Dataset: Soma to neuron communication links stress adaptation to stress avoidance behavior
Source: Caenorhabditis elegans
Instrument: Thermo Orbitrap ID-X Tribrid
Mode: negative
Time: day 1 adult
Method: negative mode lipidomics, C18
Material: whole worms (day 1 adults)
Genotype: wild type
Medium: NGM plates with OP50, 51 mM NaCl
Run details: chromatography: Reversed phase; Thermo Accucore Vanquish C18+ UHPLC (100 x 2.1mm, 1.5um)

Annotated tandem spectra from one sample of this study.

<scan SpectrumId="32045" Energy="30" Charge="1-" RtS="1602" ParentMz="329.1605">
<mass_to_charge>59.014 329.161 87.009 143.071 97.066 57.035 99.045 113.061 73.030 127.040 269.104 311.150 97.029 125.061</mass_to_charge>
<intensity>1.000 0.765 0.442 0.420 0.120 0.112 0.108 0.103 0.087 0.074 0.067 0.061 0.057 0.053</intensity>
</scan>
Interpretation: The ion is C16H25O7-.
Peaks: 57.035 C3H5O-; 59.014 C2H3O2-; 73.030 C3H5O2-; 87.009 C3H3O3-; 97.029 C5H5O2-; 97.066 C6H9O-; 99.045 C5H7O2-; 113.061 C6H9O2-; 125.061 C7H9O2-; 127.040 C6H7O3-; 143.071 C7H11O3-; 269.104 C13H17O6- (loss of C3H8O); 311.150 C16H23O6- (loss of H2O); 329.161 C16H25O7- precursor

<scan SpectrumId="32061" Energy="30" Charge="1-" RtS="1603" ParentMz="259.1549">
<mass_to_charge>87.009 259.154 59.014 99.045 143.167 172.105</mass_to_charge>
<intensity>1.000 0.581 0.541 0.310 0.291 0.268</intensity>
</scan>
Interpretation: The ion is C13H23O5-.
Peaks: 59.014 C2H3O2-; 87.009 C3H3O3-; 99.045 C5H7O2-; 259.154 C13H23O5- precursor

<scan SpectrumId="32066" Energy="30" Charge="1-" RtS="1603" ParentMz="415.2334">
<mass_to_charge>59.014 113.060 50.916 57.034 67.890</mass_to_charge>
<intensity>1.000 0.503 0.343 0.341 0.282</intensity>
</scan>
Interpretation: The ion is C21H35O8-.
Peaks: 57.034 C3H5O-; 59.014 C2H3O2-; 113.060 C6H9O2-

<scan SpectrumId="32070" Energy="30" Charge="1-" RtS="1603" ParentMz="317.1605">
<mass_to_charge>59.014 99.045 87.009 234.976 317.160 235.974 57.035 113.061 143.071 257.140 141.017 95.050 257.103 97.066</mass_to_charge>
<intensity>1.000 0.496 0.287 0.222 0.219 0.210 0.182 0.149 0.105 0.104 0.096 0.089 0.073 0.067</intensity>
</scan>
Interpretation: Ion formula probably C15H25O7-.
Peaks: 57.035 C3H5O-; 59.014 C2H3O2-; 87.009 C3H3O3-; 95.050 C6H7O-; 97.066 C6H9O-; 99.045 C5H7O2-; 113.061 C6H9O2-; 143.071 C7H11O3-; 257.103 C12H17O6- (loss of C3H8O); 257.140 C13H21O5- (loss of C2H4O2); 317.160 C15H25O7- precursor

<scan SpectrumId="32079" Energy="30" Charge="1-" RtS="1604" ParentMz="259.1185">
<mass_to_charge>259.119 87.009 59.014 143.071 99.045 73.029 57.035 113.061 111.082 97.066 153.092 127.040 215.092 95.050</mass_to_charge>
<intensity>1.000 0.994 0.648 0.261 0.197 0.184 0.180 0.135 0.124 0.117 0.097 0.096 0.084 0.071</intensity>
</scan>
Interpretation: The ion is C12H19O6-.
Peaks: 57.035 C3H5O-; 59.014 C2H3O2-; 73.029 C3H5O2-; 87.009 C3H3O3-; 95.050 C6H7O-; 97.066 C6H9O-; 99.045 C5H7O2-; 111.082 C7H11O-; 113.061 C6H9O2-; 127.040 C6H7O3-; 143.071 C7H11O3-; 153.092 C9H13O2-; 215.092 C10H15O5- (loss of C2H4O); 259.119 C12H19O6- precursor

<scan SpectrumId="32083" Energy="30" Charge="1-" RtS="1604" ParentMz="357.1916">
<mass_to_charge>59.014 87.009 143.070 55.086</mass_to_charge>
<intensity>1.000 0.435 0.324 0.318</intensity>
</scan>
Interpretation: The ion is C18H29O7-.
Peaks: 59.014 C2H3O2-; 87.009 C3H3O3-; 143.070 C7H11O3-

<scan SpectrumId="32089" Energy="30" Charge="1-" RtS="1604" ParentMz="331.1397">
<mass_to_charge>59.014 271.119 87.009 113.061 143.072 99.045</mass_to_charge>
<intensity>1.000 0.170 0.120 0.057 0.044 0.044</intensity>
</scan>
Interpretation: The ion is C15H23O8-.
Peaks: 59.014 C2H3O2-; 87.009 C3H3O3-; 99.045 C5H7O2-; 113.061 C6H9O2-; 143.072 C7H11O3-; 271.119 C13H19O6- (loss of C2H4O2)

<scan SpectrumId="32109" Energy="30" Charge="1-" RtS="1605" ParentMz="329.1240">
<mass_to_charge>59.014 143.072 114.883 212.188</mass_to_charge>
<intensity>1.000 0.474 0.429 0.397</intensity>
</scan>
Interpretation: The ion is C15H21O8-.
Peaks: 59.014 C2H3O2-; 143.072 C7H11O3-

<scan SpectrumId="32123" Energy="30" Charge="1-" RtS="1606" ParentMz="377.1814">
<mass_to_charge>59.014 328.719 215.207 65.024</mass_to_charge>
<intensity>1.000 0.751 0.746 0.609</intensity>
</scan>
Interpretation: The ion is C17H29O9-.
Peaks: 59.014 C2H3O2-; 65.024 CH5O3-

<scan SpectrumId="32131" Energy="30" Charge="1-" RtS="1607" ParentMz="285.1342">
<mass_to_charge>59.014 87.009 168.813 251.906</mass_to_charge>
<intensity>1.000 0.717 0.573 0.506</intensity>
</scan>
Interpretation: The ion is C14H21O6-.
Peaks: 59.014 C2H3O2-; 87.009 C3H3O3-

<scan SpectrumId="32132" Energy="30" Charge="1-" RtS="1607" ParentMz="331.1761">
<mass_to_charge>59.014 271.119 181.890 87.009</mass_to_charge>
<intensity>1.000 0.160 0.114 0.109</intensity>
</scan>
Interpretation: The ion is C16H27O7-.
Peaks: 59.014 C2H3O2-; 87.009 C3H3O3-; 271.119 C13H19O6- (loss of C3H8O)

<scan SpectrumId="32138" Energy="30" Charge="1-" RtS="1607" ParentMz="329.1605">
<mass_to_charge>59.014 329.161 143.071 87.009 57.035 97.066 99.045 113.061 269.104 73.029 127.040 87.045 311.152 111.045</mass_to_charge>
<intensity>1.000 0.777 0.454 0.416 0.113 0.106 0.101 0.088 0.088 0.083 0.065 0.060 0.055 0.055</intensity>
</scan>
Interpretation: The ion is C16H25O7-.
Peaks: 57.035 C3H5O-; 59.014 C2H3O2-; 73.029 C3H5O2-; 87.009 C3H3O3-; 87.045 C4H7O2-; 97.066 C6H9O-; 99.045 C5H7O2-; 111.045 C6H7O2-; 113.061 C6H9O2-; 127.040 C6H7O3-; 143.071 C7H11O3-; 329.161 C16H25O7- precursor

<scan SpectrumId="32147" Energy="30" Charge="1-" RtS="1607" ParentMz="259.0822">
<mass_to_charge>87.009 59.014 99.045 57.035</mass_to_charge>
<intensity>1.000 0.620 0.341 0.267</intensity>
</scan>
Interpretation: The ion is C11H15O7-.
Peaks: 57.035 C3H5O-; 59.014 C2H3O2-; 87.009 C3H3O3-; 99.045 C5H7O2-

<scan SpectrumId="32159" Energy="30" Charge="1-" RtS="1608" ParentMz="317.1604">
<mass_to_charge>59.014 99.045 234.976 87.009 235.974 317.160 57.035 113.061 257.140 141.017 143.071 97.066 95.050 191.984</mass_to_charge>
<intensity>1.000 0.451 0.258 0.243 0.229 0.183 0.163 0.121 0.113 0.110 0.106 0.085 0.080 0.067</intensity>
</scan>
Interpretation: Ion formula probably C15H25O7-.
Peaks: 57.035 C3H5O-; 59.014 C2H3O2-; 87.009 C3H3O3-; 95.050 C6H7O-; 97.066 C6H9O-; 99.045 C5H7O2-; 113.061 C6H9O2-; 143.071 C7H11O3-; 257.140 C13H21O5- (loss of C2H4O2); 317.160 C15H25O7- precursor

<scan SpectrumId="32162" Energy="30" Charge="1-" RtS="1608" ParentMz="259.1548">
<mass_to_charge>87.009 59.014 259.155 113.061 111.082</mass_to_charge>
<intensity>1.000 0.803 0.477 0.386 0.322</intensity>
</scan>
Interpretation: The ion is C13H23O5-.
Peaks: 59.014 C2H3O2-; 87.009 C3H3O3-; 111.082 C7H11O-; 113.061 C6H9O2-; 259.155 C13H23O5- precursor

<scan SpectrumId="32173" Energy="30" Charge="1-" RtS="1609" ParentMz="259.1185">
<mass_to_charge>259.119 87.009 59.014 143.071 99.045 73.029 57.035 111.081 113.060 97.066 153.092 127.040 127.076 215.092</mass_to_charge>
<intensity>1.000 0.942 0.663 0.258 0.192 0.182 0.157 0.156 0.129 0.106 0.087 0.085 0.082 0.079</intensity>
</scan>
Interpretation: The ion is C12H19O6-.
Peaks: 57.035 C3H5O-; 59.014 C2H3O2-; 73.029 C3H5O2-; 87.009 C3H3O3-; 97.066 C6H9O-; 99.045 C5H7O2-; 111.081 C7H11O-; 113.060 C6H9O2-; 127.040 C6H7O3-; 127.076 C7H11O2-; 143.071 C7H11O3-; 153.092 C9H13O2-; 215.092 C10H15O5- (loss of C2H4O); 259.119 C12H19O6- precursor

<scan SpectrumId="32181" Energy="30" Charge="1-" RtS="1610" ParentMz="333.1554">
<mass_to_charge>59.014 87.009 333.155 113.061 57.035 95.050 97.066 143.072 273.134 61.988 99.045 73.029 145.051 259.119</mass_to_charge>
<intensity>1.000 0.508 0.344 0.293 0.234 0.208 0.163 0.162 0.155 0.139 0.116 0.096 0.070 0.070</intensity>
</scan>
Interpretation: The ion is C15H25O8-.
Peaks: 57.035 C3H5O-; 59.014 C2H3O2-; 73.029 C3H5O2-; 87.009 C3H3O3-; 95.050 C6H7O-; 97.066 C6H9O-; 99.045 C5H7O2-; 113.061 C6H9O2-; 143.072 C7H11O3-; 145.051 C6H9O4-; 259.119 C12H19O6- (loss of C3H6O2); 273.134 C13H21O6- (loss of C2H4O2); 333.155 C15H25O8- precursor

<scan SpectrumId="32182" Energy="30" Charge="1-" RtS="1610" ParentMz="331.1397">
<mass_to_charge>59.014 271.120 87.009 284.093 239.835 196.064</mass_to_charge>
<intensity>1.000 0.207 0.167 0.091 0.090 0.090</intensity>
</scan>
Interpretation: The ion is C15H23O8-.
Peaks: 59.014 C2H3O2-; 87.009 C3H3O3-

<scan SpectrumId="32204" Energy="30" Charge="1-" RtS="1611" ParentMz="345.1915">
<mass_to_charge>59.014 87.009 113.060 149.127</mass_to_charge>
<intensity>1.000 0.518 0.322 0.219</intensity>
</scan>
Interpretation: The ion is C17H29O7-.
Peaks: 59.014 C2H3O2-; 87.009 C3H3O3-; 113.060 C6H9O2-

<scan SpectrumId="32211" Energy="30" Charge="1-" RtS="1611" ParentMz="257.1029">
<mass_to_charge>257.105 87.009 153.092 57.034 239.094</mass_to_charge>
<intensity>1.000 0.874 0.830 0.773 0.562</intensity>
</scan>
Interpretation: The ion is C12H17O6-.
Peaks: 57.034 C3H5O-; 87.009 C3H3O3-; 153.092 C9H13O2-; 257.105 C12H17O6- precursor

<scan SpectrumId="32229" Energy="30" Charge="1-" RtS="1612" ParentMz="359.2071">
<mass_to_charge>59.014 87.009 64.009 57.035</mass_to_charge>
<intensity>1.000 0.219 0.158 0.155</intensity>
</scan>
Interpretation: The ion is C18H31O7-.
Peaks: 57.035 C3H5O-; 59.014 C2H3O2-; 87.009 C3H3O3-

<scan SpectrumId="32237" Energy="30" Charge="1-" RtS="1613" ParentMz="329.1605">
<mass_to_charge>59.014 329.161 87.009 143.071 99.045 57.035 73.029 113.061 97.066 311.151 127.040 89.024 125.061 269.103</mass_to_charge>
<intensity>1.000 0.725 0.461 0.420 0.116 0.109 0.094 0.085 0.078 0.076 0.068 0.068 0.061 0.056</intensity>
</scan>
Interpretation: The ion is C16H25O7-.
Peaks: 57.035 C3H5O-; 59.014 C2H3O2-; 73.029 C3H5O2-; 87.009 C3H3O3-; 89.024 C3H5O3-; 97.066 C6H9O-; 99.045 C5H7O2-; 113.061 C6H9O2-; 125.061 C7H9O2-; 127.040 C6H7O3-; 143.071 C7H11O3-; 269.103 C13H17O6- (loss of C3H8O); 329.161 C16H25O7- precursor

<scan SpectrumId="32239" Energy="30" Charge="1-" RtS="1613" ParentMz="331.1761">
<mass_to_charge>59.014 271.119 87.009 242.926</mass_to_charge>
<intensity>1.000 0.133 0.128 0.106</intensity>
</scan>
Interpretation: The ion is C16H27O7-.
Peaks: 59.014 C2H3O2-; 87.009 C3H3O3-; 271.119 C13H19O6- (loss of C3H8O)

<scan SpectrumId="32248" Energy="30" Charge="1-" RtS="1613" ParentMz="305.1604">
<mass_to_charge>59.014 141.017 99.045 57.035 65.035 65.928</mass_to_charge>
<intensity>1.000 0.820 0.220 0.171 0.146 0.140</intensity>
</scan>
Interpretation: The ion is C14H25O7-. Another ion of the same compound would help confirm this.
Peaks: 57.035 C3H5O-; 59.014 C2H3O2-; 99.045 C5H7O2-

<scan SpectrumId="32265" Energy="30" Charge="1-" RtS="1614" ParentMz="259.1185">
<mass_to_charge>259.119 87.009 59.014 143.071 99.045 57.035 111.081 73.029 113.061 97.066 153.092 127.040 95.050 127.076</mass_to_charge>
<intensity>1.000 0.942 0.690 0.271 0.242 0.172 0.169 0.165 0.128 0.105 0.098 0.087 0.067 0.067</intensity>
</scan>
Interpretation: The ion is C12H19O6-.
Peaks: 57.035 C3H5O-; 59.014 C2H3O2-; 73.029 C3H5O2-; 87.009 C3H3O3-; 95.050 C6H7O-; 97.066 C6H9O-; 99.045 C5H7O2-; 111.081 C7H11O-; 113.061 C6H9O2-; 127.040 C6H7O3-; 127.076 C7H11O2-; 143.071 C7H11O3-; 153.092 C9H13O2-; 259.119 C12H19O6- precursor

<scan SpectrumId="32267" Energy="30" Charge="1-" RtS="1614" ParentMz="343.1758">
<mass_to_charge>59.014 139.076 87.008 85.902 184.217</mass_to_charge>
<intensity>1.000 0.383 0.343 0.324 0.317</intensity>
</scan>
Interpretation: The ion is C17H27O7-.
Peaks: 59.014 C2H3O2-; 87.008 C3H3O3-; 139.076 C8H11O2-

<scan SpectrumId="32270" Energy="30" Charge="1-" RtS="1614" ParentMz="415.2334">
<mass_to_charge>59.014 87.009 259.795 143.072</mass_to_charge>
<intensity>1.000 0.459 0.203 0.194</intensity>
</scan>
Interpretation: The ion is C21H35O8-.
Peaks: 59.014 C2H3O2-; 87.009 C3H3O3-; 143.072 C7H11O3-

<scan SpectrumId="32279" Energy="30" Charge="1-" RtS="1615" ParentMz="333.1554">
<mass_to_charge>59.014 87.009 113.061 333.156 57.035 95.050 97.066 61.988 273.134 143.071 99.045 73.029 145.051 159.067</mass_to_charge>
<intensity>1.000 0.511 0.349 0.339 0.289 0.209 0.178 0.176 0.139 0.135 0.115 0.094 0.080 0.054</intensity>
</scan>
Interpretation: The ion is C15H25O8-.
Peaks: 57.035 C3H5O-; 59.014 C2H3O2-; 73.029 C3H5O2-; 87.009 C3H3O3-; 95.050 C6H7O-; 97.066 C6H9O-; 99.045 C5H7O2-; 113.061 C6H9O2-; 143.071 C7H11O3-; 145.051 C6H9O4-; 159.067 C7H11O4-; 273.134 C13H21O6- (loss of C2H4O2); 333.156 C15H25O8- precursor

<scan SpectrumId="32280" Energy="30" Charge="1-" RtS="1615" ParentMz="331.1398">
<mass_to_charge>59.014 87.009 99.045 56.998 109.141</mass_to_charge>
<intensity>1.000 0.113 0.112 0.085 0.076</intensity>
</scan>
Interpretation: The ion is C15H23O8-.
Peaks: 56.998 C2HO2-; 59.014 C2H3O2-; 87.009 C3H3O3-; 99.045 C5H7O2-

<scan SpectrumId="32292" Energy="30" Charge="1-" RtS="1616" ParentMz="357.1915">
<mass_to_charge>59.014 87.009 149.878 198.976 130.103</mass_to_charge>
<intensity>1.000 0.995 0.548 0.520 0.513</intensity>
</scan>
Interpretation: The ion is C18H29O7-.
Peaks: 59.014 C2H3O2-; 87.009 C3H3O3-

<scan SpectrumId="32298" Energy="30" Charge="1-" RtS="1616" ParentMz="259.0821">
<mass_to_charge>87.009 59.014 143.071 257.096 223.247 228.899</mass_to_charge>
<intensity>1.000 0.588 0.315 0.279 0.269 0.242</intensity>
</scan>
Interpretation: The ion is C11H15O7-.
Peaks: 59.014 C2H3O2-; 87.009 C3H3O3-; 143.071 C7H11O3-

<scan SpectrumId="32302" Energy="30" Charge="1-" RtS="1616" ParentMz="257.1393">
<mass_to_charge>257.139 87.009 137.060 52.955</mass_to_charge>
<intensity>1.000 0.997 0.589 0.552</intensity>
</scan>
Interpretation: The ion is C13H21O5-.
Peaks: 87.009 C3H3O3-; 137.060 C8H9O2-; 257.139 C13H21O5- precursor

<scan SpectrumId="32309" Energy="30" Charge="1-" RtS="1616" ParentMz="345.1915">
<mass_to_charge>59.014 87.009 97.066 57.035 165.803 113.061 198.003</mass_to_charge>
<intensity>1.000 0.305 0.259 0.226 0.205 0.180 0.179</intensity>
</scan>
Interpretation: The ion is C17H29O7-.
Peaks: 57.035 C3H5O-; 59.014 C2H3O2-; 87.009 C3H3O3-; 97.066 C6H9O-; 113.061 C6H9O2-
